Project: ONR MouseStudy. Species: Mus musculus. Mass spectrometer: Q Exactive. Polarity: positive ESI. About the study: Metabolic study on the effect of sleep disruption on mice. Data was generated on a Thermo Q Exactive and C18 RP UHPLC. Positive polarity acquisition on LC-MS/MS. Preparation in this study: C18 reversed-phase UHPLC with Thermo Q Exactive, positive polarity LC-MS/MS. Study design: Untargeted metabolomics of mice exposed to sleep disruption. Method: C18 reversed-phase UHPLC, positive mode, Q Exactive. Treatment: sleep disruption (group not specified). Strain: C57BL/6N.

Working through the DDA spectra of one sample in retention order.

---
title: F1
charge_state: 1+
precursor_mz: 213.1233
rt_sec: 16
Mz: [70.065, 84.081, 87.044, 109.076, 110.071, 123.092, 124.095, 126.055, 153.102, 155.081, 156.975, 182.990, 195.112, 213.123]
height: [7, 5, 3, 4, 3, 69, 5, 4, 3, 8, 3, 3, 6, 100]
label: ["C4H8N+ (C6H9NO3 lost)", "C5H10N+ (C5H7NO3 lost)", "C4H7O2+ (C6H10N2O lost)", "C6H9N2+ (C4H8O3 lost)", null, "C7H11N2+ (C3H6O3 lost)", null, "C6H8NO2+ (C4H9NO lost)", "C8H13N2O+ (C2H4O2 lost)", "C7H11N2O2+ (C3H6O lost)", null, null, "C10H15N2O2+ (H2O lost)", "C10H17N2O3+ (precursor)"]
Interpretation: Ion formula C10H17N2O3+; adduct and structure open. Confidence 0.98.

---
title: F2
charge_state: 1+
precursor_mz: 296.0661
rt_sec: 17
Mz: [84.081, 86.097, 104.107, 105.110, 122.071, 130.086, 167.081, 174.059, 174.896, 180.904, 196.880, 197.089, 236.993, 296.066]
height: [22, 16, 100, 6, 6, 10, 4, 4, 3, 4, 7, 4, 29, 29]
label: ["C5H10N+", "C5H12N+", "C5H14NO+ choline", null, null, "C6H12NO2+ (C2H8KO4P lost)", null, null, null, null, null, null, "C5H11KO6P+ from *CCOP(=O)([O-])OCC(O)CO", "C8H20KNO6P+ (precursor)"]
Interpretation: Glycero-3-phosphocholine, C[N+](C)(C)CCOP(=O)([O-])OCC(O)CO; C8H20NO6P, [M+K]+. No standard was run. Likely class: Glycerophospholipids. Confidence 0.90.
Possible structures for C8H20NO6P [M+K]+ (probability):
  Glycero-3-phosphocholine, C[N+](C)(C)CCOP(=O)([O-])OCC(O)CO, p=0.90
  not listed, p=0.10

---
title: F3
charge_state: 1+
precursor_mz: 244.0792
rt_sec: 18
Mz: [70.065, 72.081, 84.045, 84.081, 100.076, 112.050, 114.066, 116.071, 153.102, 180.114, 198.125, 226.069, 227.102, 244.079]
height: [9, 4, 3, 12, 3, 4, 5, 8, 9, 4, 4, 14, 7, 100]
label: ["C4H8N+ (C4H7NaO6 lost)", "C4H10N+ (C4H5NaO6 lost)", "C4H6NO+ (C4H9NaO5 lost)", "C5H10N+ (C3H5NaO6 lost)", "C5H10NO+ (C3H5NaO5 lost)", null, null, "C5H10NO2+ (C3H5NaO4 lost)", null, null, null, "C8H13NNaO5+ (H2O lost)", null, "C8H15NNaO6+ (precursor)"]
Interpretation: Likely formula C8H15NO6 ([M+Na]+, ion C8H15NNaO6+). Likely class: Organooxygen compounds. Confidence 0.97.
Possible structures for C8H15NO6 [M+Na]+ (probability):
  N-acetylglucosamine, CC(=O)NC1C(O)OC(CO)C(O)C1O, p=0.18
  N-Acetyl-D-Mannosamine, CC(=O)NC(C=O)C(O)C(O)C(O)CO, p=0.10
  not listed, p=0.72

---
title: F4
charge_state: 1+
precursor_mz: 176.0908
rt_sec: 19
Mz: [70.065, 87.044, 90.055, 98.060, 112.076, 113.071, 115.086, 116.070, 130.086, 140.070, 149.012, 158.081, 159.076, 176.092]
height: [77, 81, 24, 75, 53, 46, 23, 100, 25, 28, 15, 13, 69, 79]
label: ["C4H8N+ (C3H6O4 lost)", "C4H7O2+ (C3H7NO2 lost)", "C3H8NO2+ (C4H6O2 lost)", "C5H8NO+ (C2H6O3 lost)", "C6H10NO+ (CH2O2 + H2O lost)", null, null, "C5H10NO2+ (C2H4O2 lost)", "C6H12NO2+ (CH2O2 lost)", "C7H10NO2+ (2 H2O lost)", null, "C7H12NO3+ (H2O lost)", null, "C7H14NO4+ (precursor)"]
Interpretation: Likely formula C7H13NO4 ([M+H]+, ion C7H14NO4+). Likely class: Carboxylic acids and derivatives. Confidence 0.96.
Possible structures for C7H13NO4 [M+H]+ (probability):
  Spermidic acid, O=C(O)CCCNCCC(=O)O, p=0.15
  CC(CC(=O)O)NC(C)C(=O)O, p=0.05
  not listed, p=0.80

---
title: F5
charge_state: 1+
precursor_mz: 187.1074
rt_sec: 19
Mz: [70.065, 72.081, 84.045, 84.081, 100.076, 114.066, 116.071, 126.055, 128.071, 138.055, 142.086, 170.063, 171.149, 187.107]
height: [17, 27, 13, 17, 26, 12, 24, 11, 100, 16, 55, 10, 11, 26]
label: ["C4H8N+ (C4H7NO3 lost)", "C4H10N+ (C4H5NO3 lost)", "C4H6NO+ (C4H9NO2 lost)", "C5H10N+ (C3H5NO3 lost)", "C5H10NO+ (C3H5NO2 lost)", null, "C5H10NO2+ (C3H5NO lost)", "C6H8NO2+ (C2H7NO lost)", "C6H10NO2+ (C2H5NO lost)", "C7H8NO2+ (CH7NO lost)", "C7H12NO2+ (CH3NO lost)", null, null, "C8H15N2O3+ (precursor)"]
Interpretation: Likely formula C8H14N2O3 ([M+H]+, ion C8H15N2O3+). Confidence 0.86.
Possible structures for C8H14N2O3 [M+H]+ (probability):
  Alanyl-proline, CC(N)C(=O)N1CCCC1C(=O)O, p=0.19
  5-acetamido-4-oxohexanamide, CC(=O)NC(C)C(=O)CCC(N)=O, p=0.05
  1-(3-amino-3-oxopropyl)pyrrolidine-2-carboxylic acid, NC(=O)CCN1CCCC1C(=O)O, p=0.05
  not listed, p=0.71
